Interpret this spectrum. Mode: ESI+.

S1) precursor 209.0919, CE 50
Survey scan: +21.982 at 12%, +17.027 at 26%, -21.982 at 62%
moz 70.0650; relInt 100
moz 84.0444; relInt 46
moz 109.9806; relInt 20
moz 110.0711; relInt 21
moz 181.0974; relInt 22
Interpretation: Ion formula C10H13N2O3+; adduct and structure open. tR 18.8 min.
Annotated peaks: m/z 70.0650 C4H8N+ (C6H5NO3 lost); m/z 84.0444 C4H6NO+ (C6H7NO2 lost); m/z 181.0974 C9H13N2O2+ (CO lost)
Possible structures (probability): PyroGlu-Pro, O=C1CCC(C(=O)N2CCCC2C(=O)O)N1 as [M+H-H2O]+ (15%); 11-oxa-1,7-diazatricyclo[7.4.0.03,7]tridec-12-ene-2,8-dione, O=C1C2CCCN2C(=O)C2COC=CN12 as [M+H]+ (3%); something else (82%)

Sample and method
Organism: Escherichia coli
Instrument: Thermo Orbitrap Exploris 240
Sample metadata: time: 4 h; strain: clinical isolate; material: culture supernatant; dose: 4x MIC
Project: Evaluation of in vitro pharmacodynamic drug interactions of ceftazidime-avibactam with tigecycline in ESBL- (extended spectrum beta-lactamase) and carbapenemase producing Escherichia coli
